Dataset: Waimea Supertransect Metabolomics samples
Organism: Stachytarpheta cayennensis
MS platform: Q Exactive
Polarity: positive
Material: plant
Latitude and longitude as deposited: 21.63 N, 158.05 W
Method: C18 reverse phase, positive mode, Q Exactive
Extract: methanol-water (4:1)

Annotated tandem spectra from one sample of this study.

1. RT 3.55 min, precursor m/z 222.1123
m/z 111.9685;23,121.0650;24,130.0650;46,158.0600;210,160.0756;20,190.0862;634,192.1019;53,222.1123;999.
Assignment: Composition C12H16NO3+; not identified further. (p = 1.00).
Fragment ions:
- 222.1123 = precursor
- 192.1019 = C11H14NO2+ (loss of CH2O)
- 190.0862 = C11H12NO2+ (loss of CH4O)
- 158.0600 = C10H8NO+ (loss of C2H8O2)
- 130.0650 = C9H8N+ (loss of C3H8O3)

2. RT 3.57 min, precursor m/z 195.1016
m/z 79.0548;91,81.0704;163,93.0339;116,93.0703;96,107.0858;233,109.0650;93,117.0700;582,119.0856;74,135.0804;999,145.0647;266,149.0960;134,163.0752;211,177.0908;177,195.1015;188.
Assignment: Composition C11H15O3+; not identified further. (p = 1.00).
Fragment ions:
- 195.1015 = precursor
- 177.0908 = C11H13O2+ (loss of H2O)
- 163.0752 = C10H11O2+ (loss of CH4O)
- 149.0960 = C10H13O+ (loss of CH2O2)
- 145.0647 = C10H9O+ (loss of CH6O2)
- 135.0804 = C9H11O+ (loss of C2H4O2)
- 119.0856 = C9H11+ (loss of C2H4O3)
- 117.0700 = C9H9+ (loss of C2H6O3)
- 109.0650 = C7H9O+ (loss of C4H6O2)
- 107.0858 = C8H11+ (loss of C3H4O3)
- 93.0703 = C7H9+ (loss of C4H6O3)
- 93.0339 = C6H5O+ (loss of C5H10O2)
- 81.0704 = C6H9+ (loss of C5H6O3)
- 79.0548 = C6H7+ (loss of C5H8O3)

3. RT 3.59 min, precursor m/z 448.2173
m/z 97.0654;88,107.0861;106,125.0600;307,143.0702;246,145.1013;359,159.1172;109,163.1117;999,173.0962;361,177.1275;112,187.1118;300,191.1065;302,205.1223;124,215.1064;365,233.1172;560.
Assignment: C20H34NO10+; most likely C20H30O10 as [M+NH4]+. No structure assigned. (p = 0.98).
Fragment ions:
- 233.1172 = C14H17O3+
- 215.1064 = C14H15O2+
- 205.1223 = C13H17O2+
- 191.1065 = C12H15O2+
- 187.1118 = C13H15O+
- 177.1275 = C12H17O+
- 173.0962 = C12H13O+
- 163.1117 = C11H15O+
- 159.1172 = C12H15+
- 145.1013 = C11H13+
- 143.0702 = C7H11O3+
- 125.0600 = C7H9O2+
- 107.0861 = C8H11+
- 97.0654 = C6H9O+
Structure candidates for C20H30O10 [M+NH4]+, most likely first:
- 0.41 CC(C=CC(=O)O)=CC=CCC(OC1OC(CO)C(O)C(O)C1O)C(C)CC(=O)O
- 0.59 other

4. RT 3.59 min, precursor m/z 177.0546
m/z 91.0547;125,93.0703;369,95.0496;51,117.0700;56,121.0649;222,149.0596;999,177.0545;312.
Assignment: Composition C10H9O3+; not identified further. (p = 1.00).
Fragment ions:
- 177.0545 = precursor
- 149.0596 = C9H9O2+ (loss of CO)
- 121.0649 = C8H9O+ (loss of C2O2)
- 95.0496 = C6H7O+ (loss of C4H2O2)
- 93.0703 = C7H9+ (loss of C3O3)
- 91.0547 = C7H7+ (loss of C3H2O3)

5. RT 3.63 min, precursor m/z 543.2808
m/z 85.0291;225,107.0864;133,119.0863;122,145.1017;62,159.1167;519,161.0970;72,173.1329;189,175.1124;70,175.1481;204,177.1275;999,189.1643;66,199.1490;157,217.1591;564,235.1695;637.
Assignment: Composition C27H43O11+; not identified further. (p = 0.99).
Fragment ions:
- 235.1695 = C15H23O2+
- 217.1591 = C15H21O+
- 199.1490 = C15H19+
- 189.1643 = C14H21+
- 177.1275 = C12H17O+
- 175.1481 = C13H19+
- 175.1124 = C12H15O+
- 173.1329 = C13H17+
- 161.0970 = C11H13O+
- 159.1167 = C12H15+
- 145.1017 = C11H13+
- 119.0863 = C9H11+
- 107.0864 = C8H11+
- 85.0291 = C4H5O2+

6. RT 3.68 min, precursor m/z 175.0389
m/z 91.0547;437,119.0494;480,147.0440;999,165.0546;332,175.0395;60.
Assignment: Composition C10H7O3+; not identified further. (p = 1.00).
Fragment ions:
- 175.0395 = precursor
- 147.0440 = C9H7O2+ (loss of CO)
- 119.0494 = C8H7O+ (loss of C2O2)
- 91.0547 = C7H7+ (loss of C3O3)

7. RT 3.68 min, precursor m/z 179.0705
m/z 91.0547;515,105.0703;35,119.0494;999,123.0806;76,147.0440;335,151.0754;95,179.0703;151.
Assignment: Composition C10H11O3+; not identified further. (p = 1.00).
Fragment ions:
- 179.0703 = precursor
- 151.0754 = C9H11O2+ (loss of CO)
- 147.0440 = C9H7O2+ (loss of CH4O)
- 123.0806 = C8H11O+ (loss of C2O2)
- 119.0494 = C8H7O+ (loss of C2H4O2)
- 91.0547 = C7H7+ (loss of C3H4O3)

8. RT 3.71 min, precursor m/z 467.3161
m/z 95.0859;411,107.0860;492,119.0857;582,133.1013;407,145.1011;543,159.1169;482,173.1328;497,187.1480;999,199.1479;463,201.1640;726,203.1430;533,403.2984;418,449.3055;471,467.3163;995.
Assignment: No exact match. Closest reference: Asiatic Acid, CC1CCC2(C(=O)O)CCC3(C)C(=CCC4C5(C)CC(O)C(O)C(C)(CO)C5CCC43C)C2C1C ([M+H-H2O]+ 471.3469), shifted by -4.0313 (-H4). 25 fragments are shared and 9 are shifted. That gives C30H43O4+. The formula is firmer than the structure.
Fragment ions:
- 467.3163 = precursor
- 449.3055 = C30H41O3+ (loss of H2O)
- 201.1640 = C15H21+
- 199.1479 = C15H19+
- 187.1480 = C14H19+
- 173.1328 = C13H17+
- 159.1169 = C12H15+
- 145.1011 = C11H13+
- 133.1013 = C10H13+
- 119.0857 = C9H11+
- 107.0860 = C8H11+
- 95.0859 = C7H11+

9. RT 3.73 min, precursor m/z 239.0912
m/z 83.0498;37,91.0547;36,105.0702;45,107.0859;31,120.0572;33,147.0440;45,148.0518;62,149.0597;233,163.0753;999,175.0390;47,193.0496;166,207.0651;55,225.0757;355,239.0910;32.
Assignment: Composition C12H15O5+; not identified further. (p = 0.99).
Fragment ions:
- 239.0910 = precursor
- 225.0757 = C11H13O5+ (loss of CH2)
- 207.0651 = C11H11O4+ (loss of CH4O)
- 193.0496 = C10H9O4+ (loss of C2H6O)
- 175.0390 = C10H7O3+ (loss of C2H8O2)
- 163.0753 = C10H11O2+ (loss of C2H4O3)
- 149.0597 = C9H9O2+ (loss of C3H6O3)
- 147.0440 = C9H7O2+ (loss of C3H8O3)
- 105.0702 = C8H9+ (loss of C4H6O5)

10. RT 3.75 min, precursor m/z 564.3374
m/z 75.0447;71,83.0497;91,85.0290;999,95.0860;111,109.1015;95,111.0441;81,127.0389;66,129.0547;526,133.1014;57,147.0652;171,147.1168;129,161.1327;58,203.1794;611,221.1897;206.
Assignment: C27H50NO11+; most likely C27H46O11 as [M+NH4]+. No structure assigned. (p = 0.99).
Fragment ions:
- 221.1897 = C15H25O+
- 203.1794 = C15H23+
- 161.1327 = C12H17+
- 147.1168 = C11H15+
- 147.0652 = C6H11O4+
- 133.1014 = C10H13+
- 129.0547 = C6H9O3+
- 127.0389 = C6H7O3+
- 111.0441 = C6H7O2+
- 109.1015 = C8H13+
- 95.0860 = C7H11+
- 85.0290 = C4H5O2+
- 83.0497 = C5H7O+
- 75.0447 = C3H7O2+

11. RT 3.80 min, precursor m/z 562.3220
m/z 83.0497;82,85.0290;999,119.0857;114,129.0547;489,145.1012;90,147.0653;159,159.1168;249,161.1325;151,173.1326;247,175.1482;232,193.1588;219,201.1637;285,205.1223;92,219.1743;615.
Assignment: C27H48NO11+; most likely C27H44O11 as [M+NH4]+. No structure assigned. (p = 0.99).
Fragment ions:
- 219.1743 = C15H23O+
- 205.1223 = C13H17O2+
- 201.1637 = C15H21+
- 193.1588 = C13H21O+
- 175.1482 = C13H19+
- 173.1326 = C13H17+
- 161.1325 = C12H17+
- 159.1168 = C12H15+
- 147.0653 = C6H11O4+
- 145.1012 = C11H13+
- 129.0547 = C6H9O3+
- 119.0857 = C9H11+
- 85.0290 = C4H5O2+
- 83.0497 = C5H7O+

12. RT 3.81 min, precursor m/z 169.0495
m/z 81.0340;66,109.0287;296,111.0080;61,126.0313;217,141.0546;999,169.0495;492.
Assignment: Composition C8H9O4+; not identified further. (p = 1.00).
Fragment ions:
- 169.0495 = precursor
- 141.0546 = C7H9O3+ (loss of CO)
- 126.0313 = C6H6O3+•
- 111.0080 = C5H3O3+ (loss of C3H6O)
- 109.0287 = C6H5O2+ (loss of C2H4O2)
- 81.0340 = C5H5O+ (loss of C3H4O3)

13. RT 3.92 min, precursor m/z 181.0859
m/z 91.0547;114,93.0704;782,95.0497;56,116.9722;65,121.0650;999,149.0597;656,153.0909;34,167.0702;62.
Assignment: Composition C10H13O3+; not identified further. (p = 1.00).
Fragment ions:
- 167.0702 = C9H11O3+ (loss of CH2)
- 149.0597 = C9H9O2+ (loss of CH4O)
- 121.0650 = C8H9O+ (loss of C2H4O2)
- 95.0497 = C6H7O+ (loss of C4H6O2)
- 93.0704 = C7H9+ (loss of C3H4O3)
- 91.0547 = C7H7+ (loss of C3H6O3)

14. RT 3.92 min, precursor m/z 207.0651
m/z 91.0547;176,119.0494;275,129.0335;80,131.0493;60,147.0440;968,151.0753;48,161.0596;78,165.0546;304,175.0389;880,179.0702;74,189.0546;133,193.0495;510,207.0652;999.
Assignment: Composition C11H11O4+; not identified further. May be an in-source fragment. (p = 1.00).
Fragment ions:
- 207.0652 = precursor
- 193.0495 = C10H9O4+ (loss of CH2)
- 189.0546 = C11H9O3+ (loss of H2O)
- 179.0702 = C10H11O3+ (loss of CO)
- 175.0389 = C10H7O3+ (loss of CH4O)
- 165.0546 = C9H9O3+ (loss of C2H2O)
- 161.0596 = C10H9O2+ (loss of CH2O2)
- 151.0753 = C9H11O2+ (loss of C2O2)
- 147.0440 = C9H7O2+ (loss of C2H4O2)
- 131.0493 = C9H7O+ (loss of C2H4O3)
- 129.0335 = C9H5O+ (loss of C2H6O3)
- 119.0494 = C8H7O+ (loss of C3H4O3)
- 91.0547 = C7H7+ (loss of C4H4O4)

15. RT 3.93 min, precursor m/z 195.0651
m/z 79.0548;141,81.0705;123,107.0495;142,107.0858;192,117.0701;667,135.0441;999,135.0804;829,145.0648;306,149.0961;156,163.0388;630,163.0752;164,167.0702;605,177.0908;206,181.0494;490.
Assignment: Composition C10H11O4+; not identified further. (p = 1.00).
Fragment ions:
- 181.0494 = C9H9O4+ (loss of CH2)
- 167.0702 = C9H11O3+ (loss of CO)
- 163.0388 = C9H7O3+ (loss of CH4O)
- 135.0441 = C8H7O2+ (loss of C2H4O2)
- 117.0701 = C9H9+ (loss of CH2O4)
- 107.0858 = C8H11+ (loss of C2O4)
- 107.0495 = C7H7O+ (loss of C3H4O3)
- 81.0705 = C6H9+ (loss of C4H2O4)
- 79.0548 = C6H7+ (loss of C4H4O4)

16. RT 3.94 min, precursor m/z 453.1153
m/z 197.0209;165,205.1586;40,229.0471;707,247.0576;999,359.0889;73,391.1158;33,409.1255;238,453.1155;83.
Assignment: C22H22NaO9+; most likely C22H22O9 as [M+Na]+. No structure assigned. (p = 0.97).
Fragment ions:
- 453.1155 = precursor
- 409.1255 = C21H22NaO7+ (loss of CO2)
- 359.0889 = C20H16NaO5+ (loss of C2H6O4)
- 247.0576 = C11H12NaO5+
- 229.0471 = C11H10NaO4+
- 197.0209 = C10H6NaO3+

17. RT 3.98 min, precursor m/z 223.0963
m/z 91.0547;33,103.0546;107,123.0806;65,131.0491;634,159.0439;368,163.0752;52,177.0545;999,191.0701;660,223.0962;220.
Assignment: C12H15O4+; most likely C12H14O4 as [M+H]+. No structure assigned. (p = 0.91).
Fragment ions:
- 223.0962 = precursor
- 191.0701 = C11H11O3+ (loss of CH4O)
- 177.0545 = C10H9O3+ (loss of C2H6O)
- 163.0752 = C10H11O2+ (loss of C2H4O2)
- 159.0439 = C10H7O2+ (loss of C2H8O2)
- 131.0491 = C9H7O+ (loss of C3H8O3)
- 123.0806 = C8H11O+ (loss of C4H4O3)
- 103.0546 = C8H7+ (loss of C4H8O4)
Structure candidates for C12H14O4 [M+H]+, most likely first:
- 0.06 dimethyl 2-benzylpropanedioate, COC(=O)C(Cc1ccccc1)C(=O)OC
- 0.04 dimethyl 3,3a,6,6a-tetrahydropentalene-1,4-dicarboxylate, COC(=O)C1=CCC2C(C(=O)OC)=CCC12
- 0.90 other

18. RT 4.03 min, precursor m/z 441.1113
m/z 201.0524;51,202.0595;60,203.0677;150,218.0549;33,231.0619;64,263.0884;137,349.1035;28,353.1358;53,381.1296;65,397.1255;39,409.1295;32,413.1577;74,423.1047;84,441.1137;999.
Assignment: No confident match or formula.

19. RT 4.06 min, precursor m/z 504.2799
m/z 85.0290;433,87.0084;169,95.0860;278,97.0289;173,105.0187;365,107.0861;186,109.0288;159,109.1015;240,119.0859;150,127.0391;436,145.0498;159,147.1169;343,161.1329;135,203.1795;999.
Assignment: C24H42NO10+; most likely C24H38O10 as [M+NH4]+. No structure assigned. Class: Prenol lipids. (p = 0.98).
Fragment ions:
- 203.1795 = C15H23+
- 161.1329 = C12H17+
- 147.1169 = C11H15+
- 145.0498 = C6H9O4+
- 127.0391 = C6H7O3+
- 119.0859 = C9H11+
- 109.1015 = C8H13+
- 109.0288 = C6H5O2+
- 107.0861 = C8H11+
- 105.0187 = C3H5O4+
- 97.0289 = C5H5O2+
- 95.0860 = C7H11+
- 87.0084 = C3H3O3+
- 85.0290 = C4H5O2+

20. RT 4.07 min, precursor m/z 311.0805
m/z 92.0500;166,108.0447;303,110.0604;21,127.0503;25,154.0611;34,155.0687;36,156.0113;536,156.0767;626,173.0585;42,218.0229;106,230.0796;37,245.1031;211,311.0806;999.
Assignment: Level 2: Sulfadimethoxine | C12H14N4O4S | [M+H]+ | COc1cc(NS(=O)(=O)c2ccc(N)cc2)nc(OC)n1. Compound class: Benzene and substituted derivatives.
Fragment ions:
- 311.0806 = precursor
- 245.1031 = C12H13N4O2+ (loss of H2O2S)
- 218.0229 = C6H8N3O4S+ (loss of C6H7N)
- 156.0767 = C6H10N3O2+ (loss of C6H5NO2S)
- 156.0113 = C6H6NO2S+ (loss of C6H9N3O2)
- 154.0611 = C6H8N3O2+ (loss of C6H7NO2S)
- 127.0503 = C5H7N2O2+ (loss of C7H8N2O2S)
- 110.0604 = C6H8NO+
- 108.0447 = C6H6NO+
- 92.0500 = C6H6N+

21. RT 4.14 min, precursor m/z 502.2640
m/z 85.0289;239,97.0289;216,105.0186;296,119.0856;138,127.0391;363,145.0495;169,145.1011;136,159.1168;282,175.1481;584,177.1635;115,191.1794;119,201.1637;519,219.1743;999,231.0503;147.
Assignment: C24H40NO10+; most likely C24H36O10 as [M+NH4]+. No structure assigned. Class: Prenol lipids. (p = 0.98).
Fragment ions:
- 231.0503 = C9H11O7+
- 219.1743 = C15H23O+
- 201.1637 = C15H21+
- 191.1794 = C14H23+
- 177.1635 = C13H21+
- 175.1481 = C13H19+
- 159.1168 = C12H15+
- 145.1011 = C11H13+
- 145.0495 = C6H9O4+
- 127.0391 = C6H7O3+
- 119.0856 = C9H11+
- 105.0186 = C3H5O4+
- 97.0289 = C5H5O2+
- 85.0289 = C4H5O2+

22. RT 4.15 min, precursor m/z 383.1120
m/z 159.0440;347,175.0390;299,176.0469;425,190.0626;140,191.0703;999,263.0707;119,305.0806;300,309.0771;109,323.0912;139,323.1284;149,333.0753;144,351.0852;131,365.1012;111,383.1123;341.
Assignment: Composition C21H19O7+; not identified further. (p = 0.99).
Fragment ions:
- 383.1123 = precursor
- 333.0753 = C20H13O5+ (loss of CH6O2)
- 323.0912 = C19H15O5+ (loss of C2H4O2)
- 309.0771 = C18H13O5+ (loss of C3H6O2)
- 305.0806 = C19H13O4+ (loss of C2H6O3)
- 263.0707 = C17H11O3+ (loss of C4H8O4)
- 191.0703 = C11H11O3+ (loss of C10H8O4)
- 190.0626 = C11H10O3+•
- 176.0469 = C10H8O3+•
- 175.0390 = C10H7O3+
- 159.0440 = C10H7O2+

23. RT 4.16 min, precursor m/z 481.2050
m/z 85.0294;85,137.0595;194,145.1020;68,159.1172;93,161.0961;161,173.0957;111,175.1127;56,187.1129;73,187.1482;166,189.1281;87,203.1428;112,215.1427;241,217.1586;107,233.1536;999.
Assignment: Composition C24H33O10+; not identified further. (p = 0.99).
Fragment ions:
- 233.1536 = C15H21O2+
- 217.1586 = C15H21O+
- 215.1427 = C15H19O+
- 203.1428 = C14H19O+
- 189.1281 = C13H17O+
- 187.1482 = C14H19+
- 187.1129 = C13H15O+
- 175.1127 = C12H15O+
- 173.0957 = C12H13O+
- 161.0961 = C11H13O+
- 159.1172 = C12H15+
- 145.1020 = C11H13+
- 137.0595 = C8H9O2+
- 85.0294 = C4H5O2+

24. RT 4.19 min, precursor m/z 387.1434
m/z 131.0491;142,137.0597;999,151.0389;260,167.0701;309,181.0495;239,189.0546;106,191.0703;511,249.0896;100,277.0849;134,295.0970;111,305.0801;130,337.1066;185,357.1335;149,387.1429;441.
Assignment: Composition C21H23O7+; not identified further. (p = 1.00).
Fragment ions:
- 387.1429 = precursor
- 357.1335 = C20H21O6+ (loss of CH2O)
- 337.1066 = C20H17O5+ (loss of CH6O2)
- 295.0970 = C18H15O4+ (loss of C3H8O3)
- 191.0703 = C11H11O3+ (loss of C10H12O4)
- 189.0546 = C11H9O3+ (loss of C10H14O4)
- 181.0495 = C9H9O4+
- 167.0701 = C9H11O3+
- 151.0389 = C8H7O3+
- 137.0597 = C8H9O2+
- 131.0491 = C9H7O+

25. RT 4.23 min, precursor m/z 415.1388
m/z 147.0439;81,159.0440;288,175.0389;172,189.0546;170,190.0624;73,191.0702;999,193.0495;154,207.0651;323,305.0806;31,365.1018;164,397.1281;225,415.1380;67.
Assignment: Composition C22H23O8+; not identified further. (p = 1.00).
Fragment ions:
- 415.1380 = precursor
- 397.1281 = C22H21O7+ (loss of H2O)
- 365.1018 = C21H17O6+ (loss of CH6O2)
- 207.0651 = C11H11O4+
- 193.0495 = C10H9O4+
- 191.0702 = C11H11O3+
- 189.0546 = C11H9O3+
- 175.0389 = C10H7O3+
- 159.0440 = C10H7O2+
- 147.0439 = C9H7O2+

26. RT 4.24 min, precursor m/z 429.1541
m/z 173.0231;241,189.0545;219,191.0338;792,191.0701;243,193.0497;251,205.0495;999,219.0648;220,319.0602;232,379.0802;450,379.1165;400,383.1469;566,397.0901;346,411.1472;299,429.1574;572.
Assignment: Composition C23H25O8+; not identified further. (p = 0.94).
Fragment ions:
- 429.1574 = precursor
- 219.0648 = C12H11O4+
- 205.0495 = C11H9O4+
- 193.0497 = C10H9O4+
- 191.0701 = C11H11O3+
- 191.0338 = C10H7O4+
- 189.0545 = C11H9O3+

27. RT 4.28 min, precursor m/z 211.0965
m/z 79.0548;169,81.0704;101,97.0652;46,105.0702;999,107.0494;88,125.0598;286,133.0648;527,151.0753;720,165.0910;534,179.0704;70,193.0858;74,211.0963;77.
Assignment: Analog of 1-acetyl-2,4-dimethoxybenzene (COc1ccc(C(C)=O)c(OC)c1); mass difference +30.0106, +CH2O. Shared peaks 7, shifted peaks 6. Likely C11H14O4, observed as [M+H]+. The scaffold is a hypothesis.
Fragment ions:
- 211.0963 = precursor
- 193.0858 = C11H13O3+ (loss of H2O)
- 165.0910 = C10H13O2+ (loss of CH2O2)
- 151.0753 = C9H11O2+ (loss of C2H4O2)
- 133.0648 = C9H9O+ (loss of C2H6O3)
- 125.0598 = C7H9O2+ (loss of C4H6O2)
- 107.0494 = C7H7O+ (loss of C4H8O3)
- 105.0702 = C8H9+ (loss of C3H6O4)
- 79.0548 = C6H7+ (loss of C5H8O4)

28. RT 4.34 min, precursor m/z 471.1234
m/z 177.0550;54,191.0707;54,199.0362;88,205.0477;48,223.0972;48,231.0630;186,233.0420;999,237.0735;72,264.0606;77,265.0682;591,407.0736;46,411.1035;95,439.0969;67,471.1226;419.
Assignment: Unassigned.

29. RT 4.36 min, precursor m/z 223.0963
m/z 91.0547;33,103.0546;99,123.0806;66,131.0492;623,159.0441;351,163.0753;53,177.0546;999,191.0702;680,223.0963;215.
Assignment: Composition C12H15O4+; not identified further. (p = 1.00).
Fragment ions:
- 223.0963 = precursor
- 191.0702 = C11H11O3+ (loss of CH4O)
- 177.0546 = C10H9O3+ (loss of C2H6O)
- 163.0753 = C10H11O2+ (loss of C2H4O2)
- 159.0441 = C10H7O2+ (loss of C2H8O2)
- 131.0492 = C9H7O+ (loss of C3H8O3)
- 123.0806 = C8H11O+ (loss of C4H4O3)
- 103.0546 = C8H7+ (loss of C4H8O4)

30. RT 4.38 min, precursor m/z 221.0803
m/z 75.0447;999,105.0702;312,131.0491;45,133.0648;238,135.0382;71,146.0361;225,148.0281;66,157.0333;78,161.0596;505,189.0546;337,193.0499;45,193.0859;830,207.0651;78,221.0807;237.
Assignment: Composition C12H13O4+; not identified further. (p = 1.00).
Fragment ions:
- 221.0807 = precursor
- 207.0651 = C11H11O4+ (loss of CH2)
- 193.0859 = C11H13O3+ (loss of CO)
- 193.0499 = C10H9O4+ (loss of C2H4)
- 189.0546 = C11H9O3+ (loss of CH4O)
- 161.0596 = C10H9O2+ (loss of C2H4O2)
- 146.0361 = C9H6O2+•
- 133.0648 = C9H9O+ (loss of C3H4O3)
- 131.0491 = C9H7O+ (loss of C3H6O3)
- 105.0702 = C8H9+ (loss of C4H4O4)
- 75.0447 = C3H7O2+ (loss of C9H6O2)

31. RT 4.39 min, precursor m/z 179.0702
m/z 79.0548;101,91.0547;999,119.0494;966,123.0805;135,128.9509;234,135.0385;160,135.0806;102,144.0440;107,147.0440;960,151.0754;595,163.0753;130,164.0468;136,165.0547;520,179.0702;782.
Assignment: Level 3: related to the [M+H-H2O]+ ion of IsoFerulic acid, COc1ccc(C=CC(=O)O)cc1O, with +H2 (+2.0157 Da). 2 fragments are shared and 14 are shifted. Ion formula C10H11O3+. The link is tentative.
Fragment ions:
- 179.0702 = precursor
- 165.0547 = C9H9O3+ (loss of CH2)
- 164.0468 = C9H8O3+•
- 151.0754 = C9H11O2+ (loss of CO)
- 147.0440 = C9H7O2+ (loss of CH4O)
- 123.0805 = C8H11O+ (loss of C2O2)
- 119.0494 = C8H7O+ (loss of C2H4O2)
- 91.0547 = C7H7+ (loss of C3H4O3)
- 79.0548 = C6H7+ (loss of C4H4O3)

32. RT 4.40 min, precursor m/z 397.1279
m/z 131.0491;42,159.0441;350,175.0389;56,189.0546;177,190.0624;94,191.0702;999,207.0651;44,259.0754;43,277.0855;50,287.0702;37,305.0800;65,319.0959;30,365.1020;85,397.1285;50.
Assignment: Composition C22H21O7+; not identified further. (p = 0.99).
Fragment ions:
- 397.1285 = precursor
- 365.1020 = C21H17O6+ (loss of CH4O)
- 259.0754 = C18H11O2+ (loss of C4H10O5)
- 207.0651 = C11H11O4+ (loss of C11H10O3)
- 191.0702 = C11H11O3+
- 189.0546 = C11H9O3+
- 175.0389 = C10H7O3+
- 159.0441 = C10H7O2+
- 131.0491 = C9H7O+

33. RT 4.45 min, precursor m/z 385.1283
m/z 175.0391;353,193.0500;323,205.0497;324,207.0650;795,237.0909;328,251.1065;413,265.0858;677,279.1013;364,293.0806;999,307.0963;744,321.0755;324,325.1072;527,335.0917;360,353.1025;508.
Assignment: C21H21O7+; most likely C21H20O7 as [M+H]+. No structure assigned. (p = 0.71).
Fragment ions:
- 353.1025 = C20H17O6+ (loss of CH4O)
- 335.0917 = C20H15O5+ (loss of CH6O2)
- 325.1072 = C19H17O5+ (loss of C2H4O2)
- 321.0755 = C19H13O5+ (loss of C2H8O2)
- 307.0963 = C19H15O4+ (loss of C2H6O3)
- 293.0806 = C18H13O4+ (loss of C3H8O3)
- 279.1013 = C18H15O3+ (loss of C3H6O4)
- 265.0858 = C17H13O3+ (loss of C4H8O4)
- 251.1065 = C17H15O2+ (loss of C4H6O5)
- 237.0909 = C16H13O2+ (loss of C5H8O5)
- 207.0650 = C11H11O4+ (loss of C10H10O3)
- 205.0497 = C11H9O4+ (loss of C10H12O3)
- 193.0500 = C10H9O4+ (loss of C11H12O3)
- 175.0391 = C10H7O3+
